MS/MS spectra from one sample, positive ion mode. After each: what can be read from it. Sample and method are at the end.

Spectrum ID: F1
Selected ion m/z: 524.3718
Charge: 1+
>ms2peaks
86.098 [3%]
104.108 [21%] <C5H14NO+>
105.110 [2%]
125.000 [6%] <C2H6O4P+>
184.074 [100%] <C5H15NO4P+>
185.077 [8%]
258.109 [3%]
341.305 [9%] <C21H41O3+ loss of C5H14NO4P>
345.236 [4%]
506.361 [5%] <C26H53NO6P+ loss of H2O>
524.371 [19%] <precursor>
//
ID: [M+H]+ of LPC 18:0, C26H54NO7P (rule-based lipid annotation). Branching and the place of the chain on the backbone are not determined. Elutes at 461 s.

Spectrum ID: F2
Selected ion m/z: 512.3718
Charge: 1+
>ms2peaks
104.108 [23%]
124.999 [9%]
184.074 [100%] <C5H15NO4P+>
258.109 [28%] <C8H21NO6P+>
327.293 [7%]
339.299 [6%]
480.346 [20%] <C24H51NO6P+ loss of CH4O>
485.273 [5%]
//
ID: Likely formula C25H54NO7P ([M+H]+, ion C25H55NO7P+). Likely class: Glycerophospholipids. Confidence 0.92. Elutes at 430 s.
Candidates for C25H54NO7P [M+H]+, with the chance of each: 1-O-(2-methoxyhexadecyl)-glycerol-3-phosphocholine, CCCCCCCCCCCCCCC(COCC(O)COP(=O)([O-])OCC[N+](C)(C)C)OC 0.19; CCCCCCCCCCCCCCCC(OC)OCC(O)COP(=O)([O-])OCC[N+](C)(C)C (in silico) 0.11; CCCCCCCCCCCCCCCCC(O)OCC(O)COP(=O)([O-])OCC[N+](C)(C)C (in silico) 0.03; not listed 0.67

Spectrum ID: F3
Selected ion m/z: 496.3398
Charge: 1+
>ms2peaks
59.054 [4%]
104.108 [27%] <C5H14NO+>
115.109 [6%]
117.091 [6%] <C6H13O2+>
125.000 [10%] <C2H6O4P+>
173.153 [9%] <C10H21O2+>
184.074 [100%] <C5H15NO4P+>
185.076 [6%]
313.277 [9%]
478.331 [7%] <C24H49NO6P+ loss of H2O>
496.338 [20%] <precursor>
//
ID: Fragments are those of a lysophosphatidylcholine. Mass fits LPC 16:0, C24H50NO7P, as [M+H]+. Elutes at 428 s.

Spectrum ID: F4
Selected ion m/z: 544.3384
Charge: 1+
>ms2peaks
86.098 [5%]
95.087 [3%]
104.108 [10%] <C5H14NO+>
121.101 [2%]
125.000 [4%]
135.117 [3%]
146.982 [100%] <C2H5NaO4P+>
147.985 [3%]
164.993 [4%] <C2H7NaO5P+>
184.074 [64%]
185.076 [3%]
265.253 [2%]
339.290 [75%]
340.295 [22%]
341.296 [2%]
361.273 [6%]
483.252 [2%]
485.265 [74%] <C23H43NaO7P+ loss of C3H9N>
486.269 [20%]
487.271 [3%]
528.346 [3%]
544.339 [30%] <precursor>
//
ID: Ion formula C26H52NNaO7P+; adduct and structure open. Likely class: Glycerophospholipids. Confidence 1.00. Elutes at 424 s.

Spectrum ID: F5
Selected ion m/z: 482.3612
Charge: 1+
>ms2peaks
86.098 [16%]
98.984 [3%] <H4O4P+>
104.108 [73%] <C5H14NO+>
105.111 [5%]
125.000 [45%] <C2H6O4P+>
166.064 [5%] <C5H13NO3P+>
181.026 [22%]
184.074 [100%] <C5H15NO4P+>
185.077 [7%]
186.077 [2%]
240.100 [21%]
241.101 [2%]
339.288 [6%]
480.346 [56%]
482.361 [31%] <precursor>
//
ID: Level 3: C24H52NO6P | [M+H]+ | LPC O-16:0 or isomer. Class: ether lysophosphatidylcholine. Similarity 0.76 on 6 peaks. Elutes at 433 s.

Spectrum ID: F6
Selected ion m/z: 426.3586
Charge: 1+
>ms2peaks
81.071 [3%] <C6H9+>
85.030 [48%]
121.102 [3%] <C9H13+>
135.005 [6%]
144.102 [21%] <C7H14NO2+>
247.242 [6%] <C18H31+ loss of C7H17NO4>
283.193 [3%] <C16H27O4+ loss of C9H21N>
325.237 [4%] <C19H33O4+ loss of C6H15N>
367.286 [12%] <C22H39O4+ loss of C3H9N>
368.290 [4%]
426.359 [100%] <precursor>
//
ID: Fragments are those of a acylcarnitine. Mass fits CAR 18:1, C25H47NO4, as [M+H]+. Elutes at 452 s.

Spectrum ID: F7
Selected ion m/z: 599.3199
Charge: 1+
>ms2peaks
98.984 [2%]
135.117 [3%]
155.011 [13%] <C3H8O5P+>
173.022 [3%]
184.072 [4%]
247.242 [3%]
265.252 [5%] <C18H33O+>
317.065 [2%]
339.290 [100%] <C21H39O3+>
340.293 [25%]
341.294 [3%]
//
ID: Likely formula C27H51O12P ([M+H]+, ion C27H52O12P+). Likely class: Glycerophospholipids. Confidence 0.99. Elutes at 413 s.

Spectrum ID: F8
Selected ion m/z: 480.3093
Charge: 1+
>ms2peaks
104.107 [13%] <C5H14NO+>
125.000 [6%] <C2H6O4P+>
135.119 [3%]
155.012 [4%]
184.074 [16%] <C5H15NO4P+>
247.241 [2%]
265.249 [4%]
308.296 [14%] <C20H38NO+ loss of C3H9O6P>
309.299 [6%]
339.290 [100%] <C21H39O3+ loss of C2H8NO4P>
340.293 [23%]
341.294 [3%]
//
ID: Ion formula C23H47NO7P+; adduct and structure open. Confidence 1.00. Elutes at 427 s.

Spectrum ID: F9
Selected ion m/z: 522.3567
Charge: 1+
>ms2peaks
86.098 [4%] <C5H12N+>
104.108 [20%] <C5H14NO+>
125.000 [7%] <C2H6O4P+>
184.074 [100%] <C5H15NO4P+>
185.077 [7%]
258.110 [3%]
339.290 [4%] <C21H39O3+ loss of C5H14NO4P>
504.347 [5%] <C26H51NO6P+ loss of H2O>
522.357 [21%] <precursor>
//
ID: LPC 18:1, C26H52NO7P, [M+H]+; lysophosphatidylcholine by its class-specific fragments. Double-bond position and branching are not determined. Elutes at 430 s.

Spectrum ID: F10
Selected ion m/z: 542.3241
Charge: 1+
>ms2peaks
86.098 [4%]
104.108 [23%] <C5H14NO+>
125.000 [9%] <C2H6O4P+>
184.073 [100%] <C5H15NO4P+>
185.076 [7%]
258.110 [3%]
481.232 [4%]
524.314 [4%]
542.323 [17%] <precursor>
//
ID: [M+H]+ of LPC 20:5, C28H48NO7P (rule-based lipid annotation). Double-bond position and branching are not determined. Elutes at 391 s.

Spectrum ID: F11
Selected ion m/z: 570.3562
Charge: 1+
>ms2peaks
86.097 [5%] <C5H12N+>
104.108 [22%] <C5H14NO+>
125.000 [7%] <C2H6O4P+>
184.074 [100%] <C5H15NO4P+>
185.077 [6%]
258.110 [4%]
463.217 [2%]
481.231 [3%]
552.343 [5%] <C30H51NO6P+ loss of H2O>
570.355 [21%] <precursor>
//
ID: Level 3: LPC 22:5 | C30H52NO7P | [M+H]+. Double-bond position and branching are not determined. Elutes at 419 s.

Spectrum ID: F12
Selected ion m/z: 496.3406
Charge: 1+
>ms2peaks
86.097 [3%]
104.108 [18%] <C5H14NO+>
125.000 [7%] <C2H6O4P+>
184.074 [100%] <C5H15NO4P+>
185.076 [7%]
258.110 [3%]
313.275 [5%] <C19H37O3+ loss of C5H14NO4P>
478.330 [6%] <C24H49NO6P+ loss of H2O>
496.341 [25%] <precursor>
//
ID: lysophosphatidylcholine; LPC 16:0; C24H50NO7P; [M+H]+. Branching and the place of the chain on the backbone are not determined. Elutes at 419 s.

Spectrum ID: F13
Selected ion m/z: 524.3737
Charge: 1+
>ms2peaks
104.108 [16%]
124.937 [8%]
125.003 [6%]
135.004 [5%]
167.979 [15%]
184.074 [100%] <C5H15NO4P+>
185.079 [12%]
185.989 [8%]
341.304 [13%] <C21H41O3+ loss of C5H14NO4P>
465.236 [82%]
466.243 [11%]
483.246 [8%]
522.357 [9%]
//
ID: LPC 18:0, C26H54NO7P, [M+H]+; lysophosphatidylcholine by its class-specific fragments. Elutes at 454 s.

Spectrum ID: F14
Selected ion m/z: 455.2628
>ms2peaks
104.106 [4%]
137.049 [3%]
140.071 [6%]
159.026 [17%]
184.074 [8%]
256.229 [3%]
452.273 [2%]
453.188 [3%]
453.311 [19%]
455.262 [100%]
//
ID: No confident match or formula. Elutes at 363 s.

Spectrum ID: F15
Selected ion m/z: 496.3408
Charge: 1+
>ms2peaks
86.097 [5%] <C5H12N+>
104.108 [23%] <C5H14NO+>
125.000 [9%] <C2H6O4P+>
184.074 [100%] <C5H15NO4P+>
185.076 [6%]
258.109 [3%]
313.274 [5%] <C19H37O3+ loss of C5H14NO4P>
478.330 [4%]
496.342 [16%] <precursor>
//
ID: Lipid: LPC 16:0 (C24H50NO7P, [M+H]+). Branching and the place of the chain on the backbone are not determined. Elutes at 422 s.

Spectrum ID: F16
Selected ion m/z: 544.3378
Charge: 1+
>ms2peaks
86.096 [13%] <C5H12N+>
95.085 [4%]
104.107 [16%] <C5H14NO+>
109.102 [5%] <C8H13+>
125.002 [6%]
146.982 [87%] <C2H5NaO4P+>
147.985 [7%]
149.132 [5%]
164.992 [7%] <C2H7NaO5P+>
184.074 [100%]
219.211 [6%] <C16H27+>
237.223 [5%] <C16H29O+>
255.234 [13%] <C16H31O2+>
271.227 [5%] <C16H31O3+>
339.289 [84%]
340.294 [23%]
341.295 [7%]
363.289 [5%]
483.249 [6%]
485.265 [71%] <C23H43NaO7P+ loss of C3H9N>
486.266 [17%]
544.337 [22%] <precursor>
//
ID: Ion formula C26H52NNaO7P+; adduct and structure open. Likely class: Glycerophospholipids. Confidence 0.95. Elutes at 426 s.

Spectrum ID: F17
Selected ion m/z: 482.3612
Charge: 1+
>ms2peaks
86.097 [13%] <C5H12N+>
104.107 [70%] <C5H14NO+>
105.112 [6%]
125.001 [34%] <C2H6O4P+>
166.064 [7%] <C5H13NO3P+>
181.027 [17%]
182.029 [3%]
184.073 [100%] <C5H15NO4P+>
185.076 [7%]
240.099 [16%]
241.104 [2%]
480.346 [60%]
482.359 [41%] <precursor>
//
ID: Tentative: LPC O-16:0 (C24H52NO6P, [M+H]+). The spectrum gives chain length, not branching or attachment site. Class: ether lysophosphatidylcholine. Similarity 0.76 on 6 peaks. Elutes at 434 s.

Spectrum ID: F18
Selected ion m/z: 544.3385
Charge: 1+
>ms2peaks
86.098 [2%]
104.108 [21%] <C5H14NO+>
146.982 [19%] <C2H5NaO4P+>
339.290 [15%]
340.294 [4%]
441.239 [3%]
485.264 [100%] <C23H43NaO7P+ loss of C3H9N>
486.268 [28%]
487.271 [4%]
544.337 [15%] <precursor>
//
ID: Likely formula C26H52NO7P ([M+Na]+, ion C26H52NNaO7P+). Likely class: Glycerophospholipids. Confidence 0.99. Elutes at 432 s.

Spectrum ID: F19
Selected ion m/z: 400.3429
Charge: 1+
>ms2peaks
85.030 [97%]
86.033 [4%]
95.085 [3%]
129.080 [3%]
144.103 [17%] <C7H14NO2+>
145.104 [3%]
152.084 [3%]
239.236 [5%]
341.268 [26%] <C20H37O4+ loss of C3H9N>
342.272 [4%]
343.218 [4%]
400.343 [100%] <precursor>
//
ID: [M+H]+ of CAR 16:0, C23H45NO4 (rule-based lipid annotation). The spectrum gives chain length, not branching or attachment site. Elutes at 445 s.

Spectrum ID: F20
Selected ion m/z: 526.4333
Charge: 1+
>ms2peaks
89.061 [45%]
90.063 [4%]
133.086 [100%]
134.091 [9%]
135.001 [5%]
151.097 [4%]
177.113 [30%]
195.121 [4%]
239.147 [6%]
283.175 [8%] <C12H27O7+>
327.201 [64%] <C14H31O8+ loss of C13H29N>
328.208 [10%]
//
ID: Likely formula C27H56O8 ([M+NH4]+, ion C27H60NO8+). Likely class: Organooxygen compounds. Confidence 0.97. Elutes at 485 s.
Candidates for C27H56O8 [M+NH4]+, with the chance of each: CCCCCCCCCCCCCOCCOCCOCCOCCOCCOCCOCCO 0.19; CCCCCCCCCCCC(C)OCCOCCOCCOCCOCCOCCOCCO (in silico) 0.10; not listed 0.71

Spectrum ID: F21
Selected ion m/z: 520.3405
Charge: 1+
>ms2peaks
86.097 [4%] <C5H12N+>
104.108 [20%] <C5H14NO+>
125.000 [8%] <C2H6O4P+>
184.073 [100%] <C5H15NO4P+>
185.077 [7%]
258.110 [3%]
337.274 [3%]
502.330 [4%]
520.341 [17%] <precursor>
//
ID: LPC 18:2, C26H50NO7P, [M+H]+; lysophosphatidylcholine by its class-specific fragments. Elutes at 409 s.

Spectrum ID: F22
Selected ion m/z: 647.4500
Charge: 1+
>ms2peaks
297.243 [3%]
335.219 [100%] <C18H32NaO4+>
336.222 [20%]
337.234 [30%] <C18H34NaO4+>
338.237 [4%]
//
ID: Ion formula C36H64NaO8+; adduct and structure open. Confidence 0.98. Elutes at 385 s.

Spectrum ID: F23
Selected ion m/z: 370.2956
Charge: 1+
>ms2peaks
79.055 [3%]
81.071 [2%]
85.029 [100%] <C4H5O2+>
86.033 [4%]
107.085 [4%]
109.102 [4%] <C8H13+>
121.102 [7%] <C9H13+>
135.118 [9%] <C10H15+>
144.102 [22%] <C7H14NO2+>
149.132 [4%]
157.048 [4%]
191.179 [13%] <C14H23+ loss of C7H17NO4>
209.191 [9%] <C14H25O+ loss of C7H15NO3>
311.222 [22%] <C18H31O4+ loss of C3H9N>
312.228 [4%]
370.295 [92%] <precursor>
//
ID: [M+H]+ of CAR 14:1, C21H39NO4 (rule-based lipid annotation). The chain is known only by its carbons and double bonds. Elutes at 384 s.

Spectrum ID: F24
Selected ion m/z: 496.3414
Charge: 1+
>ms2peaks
86.098 [3%]
104.108 [15%] <C5H14NO+>
125.000 [7%] <C2H6O4P+>
184.073 [100%] <C5H15NO4P+>
185.078 [8%]
258.113 [2%]
313.276 [4%]
478.333 [4%]
496.341 [21%] <precursor>
//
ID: Level 3: LPC 16:0 | C24H50NO7P | [M+H]+. Elutes at 418 s.

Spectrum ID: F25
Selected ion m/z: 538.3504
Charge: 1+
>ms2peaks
86.098 [3%]
104.108 [19%] <C5H14NO+>
125.000 [4%]
184.073 [100%] <C5H15NO4P+>
185.076 [8%]
258.109 [3%]
337.274 [3%]
502.329 [2%]
520.341 [27%] <C26H51NO7P+ loss of H2O>
521.344 [8%]
538.350 [2%] <precursor>
//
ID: Likely formula C26H52NO8P ([M+H]+, ion C26H53NO8P+). Confidence 0.96. Elutes at 362 s.

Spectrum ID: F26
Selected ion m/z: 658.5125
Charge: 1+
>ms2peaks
89.061 [49%]
133.087 [100%] <C6H13O3+>
134.087 [7%]
135.002 [5%]
175.098 [7%] <C8H15O4+>
177.112 [53%] <C8H17O4+>
184.073 [8%]
221.141 [16%] <C13H19NO2+•>
265.160 [7%] <C19H21O+>
371.228 [5%] <C16H35O9+>
415.255 [9%] <C18H39O10+>
459.284 [63%]
460.286 [14%]
658.512 [21%] <precursor>
//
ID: Likely formula C33H68O11 ([M+NH4]+, ion C33H72NO11+). Likely class: Organooxygen compounds. Confidence 0.91. Elutes at 483 s.
Candidates for C33H68O11 [M+NH4]+, with the chance of each: CCCCCCCCCCCC(C)OCCOCCOCCOCCOCCOCCOCCOCCOCCOCCO 0.13; C13-Alcohol-10-ethoxylate, CCCCCCCCCCCCCOCCOCCOCCOCCOCCOCCOCCOCCOCCOCCO 0.11; not listed 0.76

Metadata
Source given for the study: food metagenome
Acquired on: maXis
Study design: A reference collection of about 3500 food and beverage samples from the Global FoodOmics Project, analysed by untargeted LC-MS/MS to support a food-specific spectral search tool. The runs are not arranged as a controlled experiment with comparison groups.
Material: food and beverage
Method: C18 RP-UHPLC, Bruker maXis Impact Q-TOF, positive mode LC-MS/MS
Extract: ethanol
Project: Global Foodomics dataset 3500
Keywords: food
